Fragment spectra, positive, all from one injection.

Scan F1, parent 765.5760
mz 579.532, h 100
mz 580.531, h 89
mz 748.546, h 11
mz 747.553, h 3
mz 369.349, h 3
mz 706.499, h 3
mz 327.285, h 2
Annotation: No confident match or formula. tR 383 s.

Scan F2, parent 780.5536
mz 780.549, h 100, ann C44H79NO8P+ precursor
mz 184.074, h 14, ann C5H15NO4P+
mz 605.477, h 3
mz 745.190, h 2
mz 507.294, h 2
mz 357.065, h 2
mz 727.563, h 2
mz 745.556, h 1
mz 373.101, h 1
mz 447.113, h 1
Annotation: phosphatidylcholine; PC 36:5; C44H78NO8P; [M+H]+. tR 335 s.

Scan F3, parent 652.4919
mz 369.351, h 100, ann C27H45+
mz 652.493, h 62, ann C41H66NO5+ precursor
mz 617.515, h 23
mz 635.525, h 6
mz 339.290, h 4, ann C21H39O3+
mz 147.117, h 4
mz 635.471, h 3
mz 161.133, h 3
mz 249.108, h 3
mz 267.121, h 3
Annotation: C41H66NO5+; most likely C41H62O5 as [M+NH4]+. No structure assigned. Class: Steroids and steroid derivatives. tR 388 s.

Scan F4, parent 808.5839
mz 808.580, h 100, ann C46H83NO8P+ precursor
mz 790.572, h 19, ann C46H81NO7P+ (loss of H2O)
mz 184.072, h 11, ann C5H15NO4P+
mz 749.532, h 5, ann C43H76NO7P+•
mz 625.534, h 3
mz 369.350, h 1, ann C27H45+
mz 663.441, h 1, ann C38H64O7P+ (loss of C8H19NO)
mz 784.594, h 1
mz 607.504, h 1, ann C34H72O6P+
mz 542.323, h 1, ann C28H49NO7P+
Annotation: Lipid: PC 38:5 (C46H82NO8P, [M+H]+). tR 309 s.

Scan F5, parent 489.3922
mz 489.393, h 100, ann C31H53O4+ precursor
mz 429.372, h 73, ann C29H49O2+ (loss of C2H4O2)
mz 177.092, h 16, ann C11H13O2+
mz 191.144, h 4, ann C13H19O+
mz 149.098, h 4
mz 165.092, h 4, ann C10H13O2+
mz 401.375, h 4, ann C28H49O+ (loss of C3H4O3)
mz 137.095, h 3
mz 411.366, h 3
mz 131.086, h 3, ann C10H11+
Annotation: The ion is C31H53O4+. tR 347 s.

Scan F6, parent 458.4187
mz 458.420, h 100, ann C27H56NO4+ precursor
mz 325.309, h 16, ann C21H41O2+ (loss of C6H15NO2)
mz 174.149, h 10, ann C9H20NO2+
mz 156.138, h 2, ann C9H18NO+
mz 440.410, h 1, ann C27H54NO3+ (loss of H2O)
mz 98.096, h 1, ann C6H12N+
mz 114.092, h 1
Annotation: C27H56NO4+; most likely C27H55NO4 as [M+H]+. No structure assigned. tR 313 s.
Chance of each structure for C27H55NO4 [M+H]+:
CCCCCCCCCCCCCCCCCC(=O)OC(C)CN(CC(C)O)CC(C)O (in silico), p=10%
none of these, p=90%

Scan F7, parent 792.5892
mz 758.566, h 100, ann C46H79O6P+•
mz 759.568, h 83
mz 792.584, h 70, ann C46H83NO7P+ precursor
mz 184.073, h 61, ann C5H15NO4P+
mz 784.577, h 39
mz 782.565, h 26
mz 783.567, h 24
mz 785.582, h 23
mz 185.077, h 4
mz 760.575, h 3
Annotation: ether phosphatidylcholine; PC O-38:6; C46H82NO7P; [M+H]+. tR 381 s.

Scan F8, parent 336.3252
mz 336.326, h 100, ann C22H42NO+ precursor
mz 319.298, h 53, ann C22H39O+ (loss of NH3)
mz 301.289, h 15, ann C22H37+ (loss of H2O + NH3)
mz 95.086, h 6, ann C7H11+
mz 81.071, h 5, ann C6H9+
mz 135.118, h 5, ann C10H15+
mz 69.071, h 5
mz 254.246, h 4, ann C16H32NO+ (loss of C6H10)
mz 123.116, h 4, ann C9H15+
mz 83.087, h 3
Annotation: The ion is C22H42NO+. tR 232 s.

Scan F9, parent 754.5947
mz 369.351, h 100, ann C27H45+
mz 754.592, h 69, ann C47H80NO6+ precursor
mz 719.556, h 41, ann C47H75O5+ (loss of H2O + NH3)
mz 367.334, h 14, ann C27H43+
mz 333.205, h 11, ann C20H29O4+
mz 701.544, h 10
mz 351.216, h 10, ann C20H31O5+
mz 737.564, h 8
mz 315.194, h 4, ann C20H27O3+
mz 370.354, h 4
Annotation: C47H80NO6+; most likely C47H76O6 as [M+NH4]+. No structure assigned. tR 398 s.
Chance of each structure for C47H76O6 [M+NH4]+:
CCCCCC(C=CC1C2CC(OO2)C1CC=CCCCC(=O)OC1CCC2(C)C(=CCC3C2CCC2(C)C(C(C)CCCC(C)C)CCC32)C1)OO, p=9%
CCCCCC(O)C=CC1C(=O)CC(O)C1CC(=O)CCCCC(=O)OC1CCC2(C)C(=CCC3C2CCC2(C)C(C(C)CCCC(C)C)CCC32)C1 (in silico), p=8%
CCCCCC=CCC(C=CC1C2CC(OO2)C1CCCC(=O)OC1CCC2(C)C(=CCC3C2CCC2(C)C(C(C)CCCC(C)C)CCC32)C1)OO, p=6%
CCCCCC=CC=CC1CC(C(CC=CCCCC(=O)OC2CCC3(C)C(=CCC4C3CCC3(C)C(C(C)CCCC(C)C)CCC43)C2)OO)OO1, p=4%
none of these, p=73%

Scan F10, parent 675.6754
mz 338.341, h 100, ann C22H44NO+
mz 675.672, h 23, ann C44H87N2O2+ precursor
mz 321.315, h 14, ann C22H41O+
mz 303.304, h 7, ann C22H39+
Annotation: The ion is C44H87N2O2+. Class: Fatty Acyls. tR 271 s.

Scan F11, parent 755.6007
mz 755.602, h 100, ann C43H84N2O6P+ precursor
mz 184.074, h 29, ann C5H15NO4P+
mz 368.340, h 7
mz 367.337, h 5, ann C27H43+
mz 696.471, h 4
mz 369.351, h 3, ann C27H45+
mz 370.354, h 3
mz 572.470, h 2
mz 737.584, h 2
mz 720.566, h 2, ann C43H79NO5P+ (loss of H2O + NH3)
Annotation: Level 3: SM 38:3;O2 | C43H83N2O6P | [M+H]+. tR 371 s.

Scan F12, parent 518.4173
mz 367.336, h 100, ann C27H43+ (loss of C5H13NO4)
mz 385.346, h 49, ann C27H45O+ (loss of C5H11NO3)
mz 518.416, h 22, ann C32H56NO4+ precursor
mz 483.379, h 11
mz 501.389, h 9
mz 369.352, h 5, ann C27H45+ (loss of C5H11NO4)
mz 159.117, h 4
mz 501.412, h 4
mz 255.210, h 4
mz 145.099, h 3
Annotation: C32H56NO4+; most likely C32H52O4 as [M+NH4]+. No structure assigned. Class: Steroids and steroid derivatives. tR 314 s.

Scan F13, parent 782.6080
mz 184.072, h 100, ann C5H15NO4P+
mz 369.351, h 98, ann C27H45+
mz 383.332, h 36, ann C27H43O+
mz 747.576, h 32
mz 747.516, h 25
mz 765.540, h 21
mz 589.474, h 17, ann C37H66O3P+ (loss of C8H19NO4)
mz 491.334, h 16
mz 764.563, h 13
mz 729.504, h 13
Annotation: Precursor ion composition C45H85NO7P+; no structure assigned. tR 338 s.

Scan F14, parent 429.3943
mz 411.382, h 100, ann C26H51O3+ (loss of H2O)
mz 109.102, h 70, ann C8H13+
mz 393.372, h 57, ann C26H49O2+ (loss of 2 H2O)
mz 127.112, h 15, ann C8H15O+
mz 67.056, h 6
mz 267.268, h 6, ann C18H35O+ (loss of C8H18O3)
mz 383.331, h 5
mz 81.072, h 3
mz 184.072, h 3
mz 180.999, h 3
Annotation: C26H53O4+; most likely C26H52O4 as [M+H]+. No structure assigned. tR 280 s.

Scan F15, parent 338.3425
mz 338.342, h 100, ann C22H44NO+ precursor
mz 321.316, h 35, ann C22H41O+ (loss of NH3)
mz 303.305, h 21, ann C22H39+ (loss of H2O + NH3)
mz 135.117, h 7, ann C10H15+
mz 69.072, h 6
mz 83.087, h 6
mz 97.103, h 6
mz 149.133, h 5, ann C11H17+ (loss of C11H27NO)
mz 121.102, h 5, ann C9H13+
mz 57.073, h 4
Annotation: The ion is C22H44NO+. tR 270 s.

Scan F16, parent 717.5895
mz 717.585, h 100, ann C40H82N2O6P+ precursor
mz 184.073, h 92, ann C5H15NO4P+
mz 699.576, h 11, ann C40H80N2O5P+ (loss of H2O)
mz 715.283, h 7
mz 125.000, h 6, ann C2H6O4P+
mz 86.098, h 3
Annotation: Level 3: SM 35:1;O2 | C40H81N2O6P | [M+H]+. tR 374 s.

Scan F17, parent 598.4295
mz 405.371, h 100, ann C27H49O2+ (loss of C6H11NO6)
mz 598.427, h 33, ann C33H60NO8+ precursor
mz 545.381, h 18, ann C33H53O6+ (loss of 2 H2O + NH3)
mz 581.400, h 10
mz 447.382, h 6, ann C29H51O3+ (loss of C4H9NO5)
mz 470.372, h 6
mz 429.379, h 5
mz 369.354, h 3
mz 563.391, h 3
mz 471.378, h 2
Annotation: C33H60NO8+; most likely C33H56O8 as [M+NH4]+. No structure assigned. tR 232 s.
Chance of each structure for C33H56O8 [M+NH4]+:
CCCCCCCCCCCCCCCCCCCCCc1cc(O)cc(OC2OC(C(=O)O)C(O)C(O)C2O)c1 (in silico), p=21%
none of these, p=79%

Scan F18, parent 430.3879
mz 430.387, h 100, ann C25H52NO4+ precursor
mz 297.280, h 14, ann C19H37O2+ (loss of C6H15NO2)
mz 174.149, h 14, ann C9H20NO2+
mz 156.140, h 3
mz 413.368, h 2
mz 98.097, h 2, ann C6H12N+
mz 413.271, h 1
mz 116.107, h 1, ann C6H14NO+
mz 114.093, h 1, ann C6H12NO+
mz 395.340, h 1
Annotation: C25H52NO4+; most likely C25H51NO4 as [M+H]+. No structure assigned. Class: Fatty Acyls. tR 260 s.
Chance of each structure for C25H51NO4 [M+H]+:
CCCCCCCCCCCCCCCC(=O)OC(C)CN(CC(C)O)CC(C)O (in silico), p=17%
none of these, p=83%

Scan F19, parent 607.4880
mz 589.481, h 100, ann C37H65O5+ (loss of H2O)
mz 607.486, h 35
mz 313.274, h 10, ann C19H37O3+
mz 277.216, h 10, ann C18H29O2+
mz 351.251, h 7, ann C21H35O4+
mz 369.351, h 5, ann C27H45+
mz 179.142, h 4
mz 370.356, h 3
mz 239.090, h 2
Annotation: C37H67O6+; most likely C37H66O6 as [M+H]+. No structure assigned. Class: Glycerolipids. tR 358 s.

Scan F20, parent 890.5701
mz 613.518, h 100, ann C40H69O4+
mz 890.572, h 51, ann C46H85NO13P+ precursor
mz 873.558, h 13
mz 873.529, h 7
mz 327.290, h 6, ann C20H39O3+
mz 872.624, h 3
mz 837.617, h 3
mz 830.486, h 2
Annotation: [M+NH4]+ of PI 37:4, C46H81O13P (rule-based lipid annotation). tR 338 s.

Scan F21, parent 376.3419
mz 341.304, h 100, ann C21H41O3+ (loss of H2O + NH3)
mz 359.316, h 53, ann C21H43O4+ (loss of NH3)
mz 267.268, h 24, ann C18H35O+ (loss of C3H11NO3)
mz 376.337, h 12
mz 285.280, h 5, ann C18H37O2+ (loss of C3H9NO2)
mz 71.087, h 4
mz 109.100, h 4
mz 57.073, h 4
mz 85.101, h 3
mz 95.087, h 3
Annotation: C21H46NO4+; most likely C21H42O4 as [M+NH4]+. No structure assigned. Class: Glycerolipids. tR 224 s.

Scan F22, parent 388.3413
mz 371.316, h 100, ann C22H43O4+ (loss of NH3)
mz 129.055, h 74, ann C6H9O3+
mz 259.191, h 24, ann C14H27O4+ (loss of C8H19N)
mz 147.066, h 22, ann C6H11O4+
mz 241.179, h 17
mz 111.045, h 17, ann C6H7O2+
mz 101.061, h 9
mz 71.086, h 3
mz 57.073, h 2
mz 83.050, h 2
Annotation: The ion is C22H46NO4+. Class: Fatty Acyls. tR 255 s.

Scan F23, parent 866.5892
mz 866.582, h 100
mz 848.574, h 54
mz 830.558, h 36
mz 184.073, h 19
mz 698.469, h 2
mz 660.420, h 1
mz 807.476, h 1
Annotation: No annotation. tR 262 s.

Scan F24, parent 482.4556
mz 464.445, h 100, ann C30H58NO2+ (loss of H2O)
mz 264.269, h 89, ann C18H34N+
mz 465.381, h 33
mz 283.175, h 33
mz 482.458, h 23, ann C30H60NO3+ precursor
mz 282.280, h 14, ann C18H36NO+
mz 133.087, h 10
mz 446.431, h 10
mz 252.269, h 8, ann C17H34N+
mz 264.294, h 6
Annotation: Level 3: Cer 18:1;O2/12:0 | C30H59NO3 | [M+H]+. tR 334 s.

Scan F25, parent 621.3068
mz 621.308, h 100, ann C33H51O7P2+ precursor
mz 509.184, h 32, ann C25H35O7P2+ (loss of C8H16)
mz 565.246, h 21, ann C29H43O7P2+ (loss of C4H8)
mz 453.122, h 10, ann C21H27O7P2+ (loss of C12H24)
mz 335.177, h 7
mz 279.115, h 6, ann C15H20O3P+
mz 223.052, h 6, ann C11H12O3P+
mz 271.206, h 4, ann C19H27O+
mz 433.153, h 3, ann C19H31O7P2+ (loss of C14H20)
mz 397.059, h 2, ann C17H19O7P2+
Annotation: C33H51O7P2+; most likely C33H50O7P2 as [M+H]+. No structure assigned. tR 281 s.
Chance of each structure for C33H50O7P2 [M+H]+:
CC(C)(C)c1ccc(OP2OCC3(CO2)COP(=O)(Oc2ccc(C(C)(C)C)cc2C(C)(C)C)OC3)c(C(C)(C)C)c1, p=30%
CC(C)(C)c1ccc(OP2(=O)OCC3(CO2)COP(=O)(c2ccc(C(C)(C)C)cc2C(C)(C)C)OC3)c(C(C)(C)C)c1 (in silico), p=4%
none of these, p=66%

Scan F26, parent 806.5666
mz 806.565, h 100, ann C46H81NO8P+ precursor
mz 184.074, h 24, ann C5H15NO4P+
mz 803.977, h 6
mz 125.001, h 2, ann C2H6O4P+
mz 496.339, h 1
mz 184.963, h 1
mz 86.098, h 1
mz 550.328, h 1
mz 623.502, h 1
Annotation: [M+H]+ of PC 38:6, C46H80NO8P (rule-based lipid annotation). tR 369 s.

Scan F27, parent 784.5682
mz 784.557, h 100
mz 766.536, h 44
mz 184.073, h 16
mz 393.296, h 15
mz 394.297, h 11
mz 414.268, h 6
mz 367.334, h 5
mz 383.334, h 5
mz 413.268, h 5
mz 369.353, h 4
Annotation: Not annotated. tR 254 s.

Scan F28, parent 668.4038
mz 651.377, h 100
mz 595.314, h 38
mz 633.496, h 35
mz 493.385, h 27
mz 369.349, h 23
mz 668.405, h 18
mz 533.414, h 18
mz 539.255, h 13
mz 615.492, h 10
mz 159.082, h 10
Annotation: Not annotated. tR 327 s.

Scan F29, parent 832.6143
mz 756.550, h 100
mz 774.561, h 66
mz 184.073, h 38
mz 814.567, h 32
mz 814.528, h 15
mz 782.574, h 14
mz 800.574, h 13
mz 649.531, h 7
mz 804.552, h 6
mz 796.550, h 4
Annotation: Unknown. tR 266 s.

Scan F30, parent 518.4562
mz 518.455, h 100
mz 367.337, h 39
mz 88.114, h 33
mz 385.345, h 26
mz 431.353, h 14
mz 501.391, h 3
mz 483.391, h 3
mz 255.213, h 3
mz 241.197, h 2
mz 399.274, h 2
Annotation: Not annotated. tR 329 s.

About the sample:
Sample origin: Rattus norvegicus
This injection: method: reversed phase LC-QTOF; genotype: low capacity runner; material: plasma; treatment: ad libitum feeding; feeding state: Fast; time: 52 weeks of diet
Data set: Metabolomics Workbench ST000758 - GNPS - Effects of caloric restriction in HCR/LCR rats
